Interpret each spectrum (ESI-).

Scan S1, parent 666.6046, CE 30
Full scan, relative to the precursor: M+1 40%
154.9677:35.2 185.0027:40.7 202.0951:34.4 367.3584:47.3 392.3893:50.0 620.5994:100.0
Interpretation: The ion is C41H80NO5-. Class: Sphingolipids. (p = 0.96). RT 13.4 min.
Assigned peaks: 367.3584 C24H47O2- | 392.3893 C26H50NO- | 620.5994 C40H78NO3-

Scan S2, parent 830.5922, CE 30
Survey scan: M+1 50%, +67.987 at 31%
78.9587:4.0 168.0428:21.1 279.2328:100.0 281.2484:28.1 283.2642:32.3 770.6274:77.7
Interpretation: Ion C45H85NO10P-, likely [M+HCOO]- of C44H84NO8P; structure open. Class: Glycerophospholipids. (p = 0.97). RT 13.5 min.
Assigned peaks: 78.9587 O3P- | 168.0428 C4H11NO4P- | 279.2328 C18H31O2- | 281.2484 C18H33O2- | 283.2642 C18H35O2-

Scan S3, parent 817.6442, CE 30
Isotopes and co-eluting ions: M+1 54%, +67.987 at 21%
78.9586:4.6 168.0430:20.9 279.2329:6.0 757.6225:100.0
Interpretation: Level 3: SM 39:1;O2 | C44H89N2O6P | [M+HCOO]-. RT 13.4 min.
Assigned peaks: 78.9586 O3P- | 168.0430 C4H11NO4P- | 279.2329 C18H31O2- | 757.6225 C43H86N2O6P-

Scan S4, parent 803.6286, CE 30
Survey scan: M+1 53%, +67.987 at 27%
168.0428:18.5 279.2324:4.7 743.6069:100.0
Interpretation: Lipid: SM 38:1;O2 (C43H87N2O6P, [M+HCOO]-). Sum composition; the individual chains are not resolved. RT 13.4 min.
Assigned peaks: 168.0428 C4H11NO4P- | 279.2324 C18H31O2- | 743.6069 C42H84N2O6P-

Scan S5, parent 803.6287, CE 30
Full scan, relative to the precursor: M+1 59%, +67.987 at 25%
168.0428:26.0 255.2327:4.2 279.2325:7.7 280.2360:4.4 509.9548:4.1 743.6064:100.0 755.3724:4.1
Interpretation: SM 38:1;O2, C43H87N2O6P, [M+HCOO]-; sphingomyelin by its class-specific fragments. RT 13.7 min.
Assigned peaks: 168.0428 C4H11NO4P- | 255.2327 C16H31O2- | 279.2325 C18H31O2- | 743.6064 C42H84N2O6P-

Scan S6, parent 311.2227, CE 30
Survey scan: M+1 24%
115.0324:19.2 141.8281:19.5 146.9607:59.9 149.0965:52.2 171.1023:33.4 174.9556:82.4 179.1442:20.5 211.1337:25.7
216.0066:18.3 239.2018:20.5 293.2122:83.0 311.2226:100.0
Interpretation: The ion is C18H31O4-. (p = 1.00). RT 13.4 min.
Assigned peaks: 149.0965 C10H13O- | 171.1023 C9H15O3- | 179.1442 C12H19O- | 211.1337 C12H19O3- | 239.2018 C15H27O2- | 293.2122 C18H29O3- | 311.2226 C18H31O4- precursor

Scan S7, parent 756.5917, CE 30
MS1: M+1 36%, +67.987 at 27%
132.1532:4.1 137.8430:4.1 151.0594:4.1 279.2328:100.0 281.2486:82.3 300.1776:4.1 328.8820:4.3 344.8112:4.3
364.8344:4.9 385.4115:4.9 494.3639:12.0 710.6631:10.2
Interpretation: Ion C43H83NO7P-, likely [M-H]- of C43H84NO7P; structure open. Class: Glycerophospholipids. (p = 0.96). RT 13.4 min.
Assigned peaks: 279.2328 C18H31O2- | 281.2486 C18H33O2- | 494.3639 C25H53NO6P-

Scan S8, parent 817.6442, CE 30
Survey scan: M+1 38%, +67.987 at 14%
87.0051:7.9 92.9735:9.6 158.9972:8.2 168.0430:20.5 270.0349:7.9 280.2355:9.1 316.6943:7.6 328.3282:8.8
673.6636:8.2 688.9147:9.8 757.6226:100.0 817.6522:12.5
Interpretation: SM 39:1;O2, C44H89N2O6P, [M+HCOO]-; sphingomyelin by its class-specific fragments. RT 13.6 min.
Assigned peaks: 158.9972 C4H4N2O3P- | 168.0430 C4H11NO4P- | 757.6226 C43H86N2O6P- | 817.6522 C45H90N2O8P- precursor

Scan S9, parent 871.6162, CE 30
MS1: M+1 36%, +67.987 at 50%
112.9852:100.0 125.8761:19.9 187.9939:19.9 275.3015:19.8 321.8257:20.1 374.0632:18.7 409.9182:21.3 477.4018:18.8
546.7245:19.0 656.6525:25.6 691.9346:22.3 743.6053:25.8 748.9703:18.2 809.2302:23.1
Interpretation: The ion is C45H89N2NaO10P-. This ion alone may not settle the call. (p = 0.91). RT 13.5 min.
Assigned peaks: 112.9852 C2H2NaO4- | 477.4018 C27H54N2NaO3- | 656.6525 C41H86NO4-

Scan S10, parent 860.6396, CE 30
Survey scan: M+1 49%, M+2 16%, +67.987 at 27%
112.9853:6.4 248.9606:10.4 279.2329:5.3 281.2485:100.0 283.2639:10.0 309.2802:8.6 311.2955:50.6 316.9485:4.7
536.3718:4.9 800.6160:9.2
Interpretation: Head-group and chain ions give phosphatidylcholine: PC 18:1_20:0, C46H90NO8P, [M+HCOO]-. RT 13.6 min.
Assigned peaks: 279.2329 C18H31O2- | 281.2485 C18H33O2- | 283.2639 C18H35O2- | 309.2802 C20H37O2- | 311.2955 C20H39O2- | 536.3718 C27H55NO7P- | 800.6160 C45H87NO8P-

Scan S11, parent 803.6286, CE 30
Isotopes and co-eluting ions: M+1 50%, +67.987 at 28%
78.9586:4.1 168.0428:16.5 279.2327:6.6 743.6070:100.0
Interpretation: Lipid: SM 38:1;O2 (C43H87N2O6P, [M+HCOO]-). RT 13.6 min.
Assigned peaks: 78.9586 O3P- | 168.0428 C4H11NO4P- | 279.2327 C18H31O2- | 743.6070 C42H84N2O6P-

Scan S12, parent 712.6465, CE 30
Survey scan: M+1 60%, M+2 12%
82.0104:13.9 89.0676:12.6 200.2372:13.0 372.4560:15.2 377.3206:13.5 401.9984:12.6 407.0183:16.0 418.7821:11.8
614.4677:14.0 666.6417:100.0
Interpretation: The ion is C43H86NO6-. Class: Sphingolipids. (p = 0.90). RT 13.6 min.
Assigned peaks: 200.2372 C13H30N- | 377.3206 C28H41- | 666.6417 C42H84NO4-

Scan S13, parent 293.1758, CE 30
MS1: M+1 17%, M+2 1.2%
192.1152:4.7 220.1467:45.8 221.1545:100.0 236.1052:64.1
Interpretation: Precursor ion composition C17H25O4-; no structure assigned. RT 13.6 min.
Assigned peaks: 220.1467 C14H20O2-• | 221.1545 C14H21O2- | 236.1052 C13H16O4-•

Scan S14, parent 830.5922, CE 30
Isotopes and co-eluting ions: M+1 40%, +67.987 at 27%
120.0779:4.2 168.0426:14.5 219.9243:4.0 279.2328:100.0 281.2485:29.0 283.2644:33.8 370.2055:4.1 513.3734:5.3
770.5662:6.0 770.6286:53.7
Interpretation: Level 3: PC 36:2 | C44H84NO8P | [M+HCOO]-. RT 13.6 min.
Assigned peaks: 168.0426 C4H11NO4P- | 279.2328 C18H31O2- | 281.2485 C18H33O2- | 283.2644 C18H35O2- | 513.3734 C29H54O5P- | 770.5662 C43H81NO8P-

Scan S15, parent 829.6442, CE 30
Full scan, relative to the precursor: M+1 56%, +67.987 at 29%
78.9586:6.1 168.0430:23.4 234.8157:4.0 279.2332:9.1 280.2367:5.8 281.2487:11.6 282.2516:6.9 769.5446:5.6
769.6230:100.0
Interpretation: Fragments are those of a sphingomyelin. Mass fits SM 40:2;O2, C45H89N2O6P, as [M+HCOO]-. Sum composition; the individual chains are not resolved. RT 13.5 min.
Assigned peaks: 78.9586 O3P- | 168.0430 C4H11NO4P- | 279.2332 C18H31O2- | 281.2487 C18H33O2- | 769.6230 C44H86N2O6P-

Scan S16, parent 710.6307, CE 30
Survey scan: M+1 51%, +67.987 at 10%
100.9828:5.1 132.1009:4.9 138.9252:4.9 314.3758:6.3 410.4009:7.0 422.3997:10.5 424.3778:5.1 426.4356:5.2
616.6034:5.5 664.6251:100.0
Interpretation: The ion is C43H84NO6-. Class: Sphingolipids. (p = 1.00). RT 13.5 min.
Assigned peaks: 410.4009 C26H52NO2- | 422.3997 C27H52NO2- | 424.3778 C26H50NO3- | 616.6034 C41H78NO2- | 664.6251 C42H82NO4-

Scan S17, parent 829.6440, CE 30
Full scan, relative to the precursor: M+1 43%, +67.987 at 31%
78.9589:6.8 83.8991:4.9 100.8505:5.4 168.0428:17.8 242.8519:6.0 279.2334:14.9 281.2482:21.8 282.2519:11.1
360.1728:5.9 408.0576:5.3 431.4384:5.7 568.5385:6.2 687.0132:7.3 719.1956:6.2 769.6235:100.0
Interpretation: SM 40:2;O2, C45H89N2O6P, [M+HCOO]-; sphingomyelin by its class-specific fragments. RT 13.7 min.
Assigned peaks: 78.9589 O3P- | 168.0428 C4H11NO4P- | 279.2334 C18H31O2- | 281.2482 C18H33O2- | 360.1728 C20H27NO3P- | 769.6235 C44H86N2O6P-

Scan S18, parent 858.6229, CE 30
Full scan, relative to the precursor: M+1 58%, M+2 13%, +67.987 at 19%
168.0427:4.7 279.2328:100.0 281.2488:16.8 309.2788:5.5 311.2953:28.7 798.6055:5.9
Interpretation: Fragments are those of a phosphatidylcholine. Mass fits PC 18:2_20:0, C46H88NO8P, as [M+HCOO]-. RT 13.5 min.
Assigned peaks: 168.0427 C4H11NO4P- | 279.2328 C18H31O2- | 281.2488 C18H33O2- | 309.2788 C20H37O2- | 311.2953 C20H39O2-

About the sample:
Source: Helicoverpa armigera
MS platform: Thermo Fusion Tribrid Orbitrap
Preparation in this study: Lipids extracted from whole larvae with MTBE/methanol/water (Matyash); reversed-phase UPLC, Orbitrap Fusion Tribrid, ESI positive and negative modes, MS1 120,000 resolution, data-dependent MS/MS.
Sample metadata: time: early response (0.5-6 h); material: whole larvae; medium: artificial diet; treatment: artificial diet (control); method: negative mode
Data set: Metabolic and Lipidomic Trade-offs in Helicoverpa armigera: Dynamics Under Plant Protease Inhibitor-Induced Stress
